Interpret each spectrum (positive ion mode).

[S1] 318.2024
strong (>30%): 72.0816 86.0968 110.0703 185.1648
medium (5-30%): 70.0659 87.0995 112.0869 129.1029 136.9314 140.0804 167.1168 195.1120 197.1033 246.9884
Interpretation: C14H28N3O5+; most likely C14H27N3O5 as [M+H]+. No structure assigned. tR 56 s.
Annotated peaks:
70.0659 = C4H8N+
72.0816 = C4H10N+
86.0968 = C5H12N+
110.0703 = C5H8N3+
112.0869 = C5H10N3+
185.1648 = C10H21N2O+ (loss of C4H7NO4)

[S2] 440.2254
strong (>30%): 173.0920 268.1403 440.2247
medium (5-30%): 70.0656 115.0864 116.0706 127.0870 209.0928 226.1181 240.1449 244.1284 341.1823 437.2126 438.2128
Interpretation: C18H30N7O6+; most likely C18H29N7O6 as [M+H]+. No structure assigned. Class: Polypeptides. tR 56 s.
Candidates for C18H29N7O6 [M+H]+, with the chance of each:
N=C(N)NCCCC(NC(=O)C1CCC(=O)N1)C(=O)NCC(=O)N1CCCC1C(=O)O (in silico) 21%
something else 79%
Annotated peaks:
70.0656 = C4H8N+
115.0864 = C5H11N2O+
116.0706 = C5H10NO2+
127.0870 = C6H11N2O+
173.0920 = C7H13N2O3+
209.0928 = C10H13N2O3+
226.1181 = C10H16N3O3+
244.1284 = C10H18N3O4+ (loss of C8H12N4O2)
268.1403 = C11H18N5O3+ (loss of C7H12N2O3)
341.1823 = C15H25N4O5+ (loss of C3H5N3O)
440.2247 = precursor

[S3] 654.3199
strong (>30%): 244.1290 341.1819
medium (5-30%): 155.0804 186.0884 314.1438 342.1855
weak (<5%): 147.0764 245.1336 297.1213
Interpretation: C27H44N9O10+; most likely C27H43N9O10 as [M+H]+. No structure assigned. Class: Polypeptides. tR 58 s.
Candidates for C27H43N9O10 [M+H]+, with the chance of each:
NCC(=O)NC(CCC(N)=O)C(=O)NC(CCC(N)=O)C(=O)N1CCCC1C(=O)N1CCCC1C(=O)NC(CCC(N)=O)C(=O)O (in silico) 13%
something else 87%
Annotated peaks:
147.0764 = C5H11N2O3+
244.1290 = C10H18N3O4+
297.1213 = C13H13N8O+
314.1438 = C11H24NO9+

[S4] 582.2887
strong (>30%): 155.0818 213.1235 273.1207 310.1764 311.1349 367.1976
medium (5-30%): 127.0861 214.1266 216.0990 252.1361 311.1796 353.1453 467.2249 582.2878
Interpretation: C25H40N7O9+; most likely C25H39N7O9 as [M+H]+. No structure assigned. tR 81 s.
Candidates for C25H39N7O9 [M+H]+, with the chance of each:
NC(=O)CCC(NC(=O)C(N)CO)C(=O)NCC(=O)N1CCCC1C(=O)N1CCCC1C(=O)N1CCCC1C(=O)O (in silico) 22%
something else 78%
Annotated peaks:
127.0861 = C6H11N2O+
155.0818 = C7H11N2O2+
213.1235 = C10H17N2O3+
353.1453 = C15H21N4O6+
582.2878 = precursor

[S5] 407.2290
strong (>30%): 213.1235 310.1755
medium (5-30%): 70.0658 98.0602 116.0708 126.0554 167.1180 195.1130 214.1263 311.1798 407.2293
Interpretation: C20H31N4O5+; most likely C20H30N4O5 as [M+H]+. No structure assigned. tR 85 s.
Candidates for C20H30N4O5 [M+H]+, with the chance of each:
O=C(O)C1CCCN1C(=O)C1CCCN1C(=O)C1CCCN1C(=O)C1CCCN1 (in silico) 22%
O=C(OC(=O)C1CCCN1C(=O)C1CCCN1)C1CCCN1C(=O)C1CCCN1 4%
something else 74%
Annotated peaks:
70.0658 = C4H8N+
98.0602 = C5H8NO+
116.0708 = C5H10NO2+
126.0554 = C6H8NO2+
167.1180 = C9H15N2O+
195.1130 = C10H15N2O2+
213.1235 = C10H17N2O3+ (loss of C10H14N2O2)
310.1755 = C15H24N3O4+ (loss of C5H7NO)
407.2293 = precursor

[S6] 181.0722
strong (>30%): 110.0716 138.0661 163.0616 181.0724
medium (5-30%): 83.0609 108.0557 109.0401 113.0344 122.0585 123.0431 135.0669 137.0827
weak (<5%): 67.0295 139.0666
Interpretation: C7H8N4O2, seen as [M+H]+. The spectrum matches Theobromine, Cn1cnc2c1c(=O)[nH]c(=O)n2C (MSI level 2). Class: Organoheterocyclic compounds / Imidazopyrimidines. tR 88 s.
Annotated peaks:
67.0295 = C3H3N2+ (loss of C4H6N2O2)
83.0609 = C4H7N2+ (loss of C3H2N2O2)
108.0557 = C5H6N3+ (loss of C2H3NO2)
109.0401 = C5H5N2O+ (loss of C2H4N2O)
110.0716 = C5H8N3+ (loss of C2HNO2)
113.0344 = C4H5N2O2+ (loss of C3H4N2)
122.0585 = C5H6N4+•
135.0669 = C6H7N4+ (loss of CH2O2)
137.0827 = C6H9N4+ (loss of CO2)
138.0661 = C6H8N3O+ (loss of HNCO)
163.0616 = C7H7N4O+ (loss of H2O)
181.0724 = precursor

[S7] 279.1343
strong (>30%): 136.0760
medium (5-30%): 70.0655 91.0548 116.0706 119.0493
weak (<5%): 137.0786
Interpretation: C14H18N2O4, seen as [M+H]+. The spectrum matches tyrosyl-proline, NC(Cc1ccc(O)cc1)C(=O)N1CCCC1C(=O)O (MSI level 2). tR 93 s.
Annotated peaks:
70.0655 = C4H8N+ pyrrolinium (proline/pyrrolidine immonium)
91.0548 = C7H7+ benzyl/tropylium
116.0706 = C5H10NO2+ (*N1CCCC1C(=O)O)
119.0493 = C8H7O+ (loss of C6H12N2O3)
136.0760 = C8H10NO+ tyrosine immonium

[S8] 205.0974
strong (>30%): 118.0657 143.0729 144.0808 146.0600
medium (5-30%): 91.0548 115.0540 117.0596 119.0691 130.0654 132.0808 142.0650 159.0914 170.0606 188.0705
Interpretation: Putatively Tryptophan (C11H12N2O2, [M+H]+): NC(Cc1c[nH]c2ccccc12)C(=O)O. (Organoheterocyclic compounds > Indoles and derivatives). tR 95 s.
Annotated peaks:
91.0548 = C7H7+ (loss of C4H6N2O2)
115.0540 = C9H7+ (loss of C2H6N2O2)
118.0657 = C8H8N+ (*c1c[nH]c2ccccc12)
130.0654 = C9H8N+ indolylmethyl (quinolinium)
132.0808 = C9H10N+ (*Cc1c[nH]c2ccccc12)
142.0650 = C10H8N+ (loss of CH5NO2)
143.0729 = C10H9N+•
144.0808 = C10H10N+ (loss of CH3NO2)
146.0600 = C9H8NO+ (loss of C2H5NO)
159.0914 = C10H11N2+ tryptophan immonium
170.0606 = C11H8NO+ (loss of H2O + NH3)
188.0705 = C11H10NO2+ (loss of NH3)

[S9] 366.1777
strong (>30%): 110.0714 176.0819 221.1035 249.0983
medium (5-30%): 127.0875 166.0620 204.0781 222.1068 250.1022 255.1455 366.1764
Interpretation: Composition C16H24N5O5+; not identified further. tR 102 s.
Candidates, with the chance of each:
CC(C)C(NC(=O)C(Cc1cnc[nH]1)NC(=O)C(N)CCC(=O)O)C(=O)O as [M+H-H2O]+ 14%
CC(C)C(NC(=O)C(Cc1cnc[nH]1)NC(=O)C1CCC(=O)N1)C(=O)O as [M+H]+ (in silico) 12%
something else 74%
Annotated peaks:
110.0714 = C5H8N3+
127.0875 = C6H11N2O+
166.0620 = C7H8N3O2+
176.0819 = C9H10N3O+ (loss of C7H14N2O4)
221.1035 = C10H13N4O2+ (loss of C6H11NO3)
249.0983 = C11H13N4O3+ (loss of C5H11NO2)
255.1455 = C11H19N4O3+ (loss of C5H5NO2)
366.1764 = precursor

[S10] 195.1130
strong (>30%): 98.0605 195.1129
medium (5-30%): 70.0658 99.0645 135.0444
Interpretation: Composition C10H15N2O2+; not identified further. tR 113 s.
Annotated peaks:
70.0658 = C4H8N+ (loss of C6H7NO2)
98.0605 = C5H8NO+ (loss of C5H7NO)
135.0444 = C8H7O2+ (loss of C2H8N2)
195.1129 = precursor

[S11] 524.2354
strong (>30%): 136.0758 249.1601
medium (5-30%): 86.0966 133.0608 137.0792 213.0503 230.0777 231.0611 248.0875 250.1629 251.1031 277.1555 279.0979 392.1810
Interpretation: C23H34N5O9+; most likely C23H33N5O9 as [M+H]+. No structure assigned. Class: Polypeptides. tR 113 s.
Annotated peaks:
86.0966 = C5H12N+
133.0608 = C4H9N2O3+
136.0758 = C8H10NO+
213.0503 = C8H9N2O5+
230.0777 = C8H12N3O5+
231.0611 = C8H11N2O6+
248.0875 = C8H14N3O6+
249.1601 = C14H21N2O2+
251.1031 = C12H15N2O4+
277.1555 = C15H21N2O3+
279.0979 = C13H15N2O5+
392.1810 = C19H26N3O6+ (loss of C4H8N2O3)

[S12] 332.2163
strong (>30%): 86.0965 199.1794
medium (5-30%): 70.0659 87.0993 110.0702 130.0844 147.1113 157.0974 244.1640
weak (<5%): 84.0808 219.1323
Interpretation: C15H30N3O5+; most likely C15H29N3O5 as [M+H]+. No structure assigned. tR 144 s.
Annotated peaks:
70.0659 = C4H8N+
84.0808 = C5H10N+
86.0965 = C5H12N+
157.0974 = C7H13N2O2+ (loss of C8H17NO3)
199.1794 = C11H23N2O+ (loss of C4H7NO4)

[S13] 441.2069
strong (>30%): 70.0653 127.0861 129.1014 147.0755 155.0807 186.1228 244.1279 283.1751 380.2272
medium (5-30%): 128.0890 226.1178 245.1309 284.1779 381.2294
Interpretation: C18H29N6O7+; most likely C18H28N6O7 as [M+H]+. No structure assigned. tR 145 s.
Candidates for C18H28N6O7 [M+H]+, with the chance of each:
NC(=O)CCC(NC(=O)C1CCCN1C(=O)C1CCCN1C(=O)CNC(N)=O)C(=O)O (in silico) 17%
something else 83%
Annotated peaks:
70.0653 = C4H8N+
127.0861 = C6H11N2O+
147.0755 = C5H11N2O3+
155.0807 = C7H11N2O2+
186.1228 = C8H16N3O2+
226.1178 = C10H16N3O3+

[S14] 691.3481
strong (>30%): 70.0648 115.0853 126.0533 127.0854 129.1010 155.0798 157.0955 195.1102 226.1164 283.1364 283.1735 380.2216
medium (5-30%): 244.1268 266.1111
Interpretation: Formula C39H43FN8O3 ([M+H]+), rings plus double bonds: 22. No structure assigned. tR 177 s.
Annotated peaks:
70.0648 = C4H8N+
126.0533 = C4H6N4O+•
155.0798 = C5H9N5O+•
283.1364 = C16H16FN4+

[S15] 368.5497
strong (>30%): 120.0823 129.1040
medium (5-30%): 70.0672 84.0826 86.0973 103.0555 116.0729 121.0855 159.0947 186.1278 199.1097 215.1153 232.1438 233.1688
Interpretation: Unassigned. tR 186 s.

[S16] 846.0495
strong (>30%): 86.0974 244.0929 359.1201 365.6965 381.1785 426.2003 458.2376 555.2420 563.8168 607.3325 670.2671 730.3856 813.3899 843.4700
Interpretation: Not annotated. tR 203 s.

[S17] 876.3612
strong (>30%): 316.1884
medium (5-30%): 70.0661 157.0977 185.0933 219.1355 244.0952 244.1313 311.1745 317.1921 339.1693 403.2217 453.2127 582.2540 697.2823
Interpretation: No annotation. tR 212 s.

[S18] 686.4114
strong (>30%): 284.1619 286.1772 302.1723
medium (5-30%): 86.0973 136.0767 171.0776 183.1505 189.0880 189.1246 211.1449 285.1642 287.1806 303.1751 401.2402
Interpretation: C31H56N7O10+; most likely C31H55N7O10 as [M+H]+. No structure assigned. Class: Carboxylic acids and derivatives. tR 222 s.
Annotated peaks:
86.0973 = C5H12N+
211.1449 = C11H19N2O2+

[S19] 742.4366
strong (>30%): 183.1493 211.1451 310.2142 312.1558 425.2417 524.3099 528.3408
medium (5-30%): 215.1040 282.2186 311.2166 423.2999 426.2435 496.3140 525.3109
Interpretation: C34H60N7O11+; most likely C34H59N7O11 as [M+H]+. No structure assigned. tR 227 s.
Annotated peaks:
183.1493 = C10H19N2O+
211.1451 = C11H19N2O2+
215.1040 = C10H11N6+
282.2186 = C15H28N3O2+
423.2999 = C27H39N2O2+
524.3099 = C25H42N5O7+

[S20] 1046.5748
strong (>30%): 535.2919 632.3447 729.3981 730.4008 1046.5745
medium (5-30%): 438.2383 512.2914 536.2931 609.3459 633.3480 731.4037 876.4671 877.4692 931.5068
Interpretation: Unassigned. tR 232 s.

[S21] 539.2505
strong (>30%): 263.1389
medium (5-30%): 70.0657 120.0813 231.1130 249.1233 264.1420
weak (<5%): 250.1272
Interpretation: Composition C28H35N4O7+; not identified further. tR 238 s.
Annotated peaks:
70.0657 = C4H8N+
120.0813 = C8H10N+
231.1130 = C13H15N2O2+
249.1233 = C13H17N2O3+
263.1389 = C14H19N2O3+

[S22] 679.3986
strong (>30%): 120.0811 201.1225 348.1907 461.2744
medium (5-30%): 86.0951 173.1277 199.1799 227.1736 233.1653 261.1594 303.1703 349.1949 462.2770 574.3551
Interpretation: C33H55N6O9+; most likely C33H54N6O9 as [M+H]+. No structure assigned. Class: Polypeptides. tR 253 s.
Annotated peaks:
120.0811 = C8H10N+
173.1277 = C8H17N2O2+
199.1799 = C11H23N2O+
201.1225 = C9H17N2O3+
233.1653 = C14H21N2O+
261.1594 = C15H21N2O2+
303.1703 = C17H23N2O3+
348.1907 = C18H26N3O4+
574.3551 = C27H50N4O9+•

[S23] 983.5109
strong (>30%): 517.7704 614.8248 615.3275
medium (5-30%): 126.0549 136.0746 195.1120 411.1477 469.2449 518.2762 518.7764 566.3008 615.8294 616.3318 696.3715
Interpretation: No annotation. tR 258 s.

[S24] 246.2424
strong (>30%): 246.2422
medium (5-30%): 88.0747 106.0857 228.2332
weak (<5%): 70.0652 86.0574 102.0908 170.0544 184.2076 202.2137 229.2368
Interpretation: Composition C14H32NO2+; not identified further. tR 280 s.
Annotated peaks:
228.2332 = C14H30NO+ (loss of H2O)
246.2422 = precursor

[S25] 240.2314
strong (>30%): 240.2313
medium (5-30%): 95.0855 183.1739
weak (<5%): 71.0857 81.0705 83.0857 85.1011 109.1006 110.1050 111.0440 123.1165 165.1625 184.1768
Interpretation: Ion formula probably C15H30NO+. tR 320 s.
Annotated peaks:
71.0857 = C5H11+ (loss of C10H19NO)
81.0705 = C6H9+ (loss of C9H21NO)
83.0857 = C6H11+ (loss of C9H19NO)
85.1011 = C6H13+ (loss of C9H17NO)
95.0855 = C7H11+ (loss of C8H19NO)
109.1006 = C8H13+ (loss of C7H17NO)
123.1165 = C9H15+ (loss of C6H15NO)
183.1739 = C12H23O+ (loss of C3H7N)
240.2313 = precursor

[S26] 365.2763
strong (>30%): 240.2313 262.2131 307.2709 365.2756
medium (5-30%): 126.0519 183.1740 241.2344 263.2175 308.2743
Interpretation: [M+Na]+ of C19H38N2O3: Lauramidopropyl betaine, CCCCCCCCCCCC(=O)NCCC[N+](C)(C)CC(=O)[O-], or an isomer much like it. Class: Carboxylic acids and derivatives. tR 321 s.
Candidates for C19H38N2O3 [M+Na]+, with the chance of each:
Lauramidopropyl betaine, CCCCCCCCCCCC(=O)NCCC[N+](C)(C)CC(=O)[O-] 97%
something else 3%
Annotated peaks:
126.0519 = C4H9NNaO2+
183.1740 = C12H23O+ (loss of C7H15N2NaO2)
240.2313 = C15H30NO+ (loss of C4H8NNaO2)
262.2131 = C15H29NNaO+ (loss of C4H9NO2)
307.2709 = C17H36N2NaO+ (loss of C2H2O2)
365.2756 = precursor

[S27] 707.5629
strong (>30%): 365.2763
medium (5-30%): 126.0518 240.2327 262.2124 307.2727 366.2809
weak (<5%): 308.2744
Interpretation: Composition C38H76N4NaO6+; not identified further. tR 322 s.
Annotated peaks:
240.2327 = C15H30NO+
262.2124 = C12H28N3O3+

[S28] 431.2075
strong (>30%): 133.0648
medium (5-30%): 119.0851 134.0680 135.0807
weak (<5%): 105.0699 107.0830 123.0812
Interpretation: C24H31O7+; most likely C24H30O7 as [M+H]+. No structure assigned. Class: Benzene and substituted derivatives. tR 349 s.
Annotated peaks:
105.0699 = C8H9+
119.0851 = C9H11+
123.0812 = C8H11O+
133.0648 = C9H9O+
135.0807 = C9H11O+

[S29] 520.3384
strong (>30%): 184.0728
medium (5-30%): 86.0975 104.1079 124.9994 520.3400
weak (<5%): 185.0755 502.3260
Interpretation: LPC 18:2, C26H50NO7P, [M+H]+; lysophosphatidylcholine by its class-specific fragments. tR 387 s.
Annotated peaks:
104.1079 = C5H14NO+
124.9994 = C2H6O4P+
184.0728 = C5H15NO4P+
520.3400 = precursor

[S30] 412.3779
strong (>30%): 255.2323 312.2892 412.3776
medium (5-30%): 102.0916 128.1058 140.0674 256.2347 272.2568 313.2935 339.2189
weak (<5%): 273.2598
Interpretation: C25H50NO3+; most likely C25H49NO3 as [M+H]+. No structure assigned. tR 394 s.
Candidates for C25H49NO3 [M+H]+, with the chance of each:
CCCCCCCCCCCCCC(=O)OCCN1C(C)(C)CC(O)CC1(C)C (in silico) 20%
something else 80%
Annotated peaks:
102.0916 = C5H12NO+
255.2323 = C16H31O2+ (loss of C9H19NO)
272.2568 = C16H34NO2+ (loss of C9H16O)
312.2892 = C19H38NO2+ (loss of C6H12O)
412.3776 = precursor

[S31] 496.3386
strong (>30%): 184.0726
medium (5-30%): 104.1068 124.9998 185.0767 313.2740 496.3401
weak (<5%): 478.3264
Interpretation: Fragments are those of a lysophosphatidylcholine. Mass fits LPC 16:0, C24H50NO7P, as [M+H]+. tR 399 s.
Annotated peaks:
104.1068 = C5H14NO+
124.9998 = C2H6O4P+
184.0726 = C5H15NO4P+
313.2740 = C19H37O3+ (loss of C5H14NO4P)
478.3264 = C24H49NO6P+ (loss of H2O)
496.3401 = precursor

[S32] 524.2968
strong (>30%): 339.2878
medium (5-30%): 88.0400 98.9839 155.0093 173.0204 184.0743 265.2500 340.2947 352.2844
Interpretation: Tentative: LPS 18:1 (C24H46NO9P, [M+H]+). tR 399 s.
Annotated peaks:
88.0400 = C3H6NO2+
98.9839 = H4O4P+
173.0204 = C3H10O6P+
339.2878 = C21H39O3+ (loss of C3H8NO6P)
352.2844 = C21H38NO3+ (loss of C3H9O6P)

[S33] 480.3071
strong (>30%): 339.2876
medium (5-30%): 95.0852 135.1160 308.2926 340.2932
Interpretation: Lipid: LPE 18:1 (C23H46NO7P, [M+H]+). tR 402 s.
Annotated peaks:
95.0852 = C7H11+
135.1160 = C10H15+
339.2876 = C21H39O3+ (loss of C2H8NO4P)

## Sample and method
Organism or sample type: Homo sapiens
Mass spectrometer: maXis
Time: time point 3
Extract: methanol
Material: saliva
Dataset: SEED - Saliva Metabolomics
MassIVE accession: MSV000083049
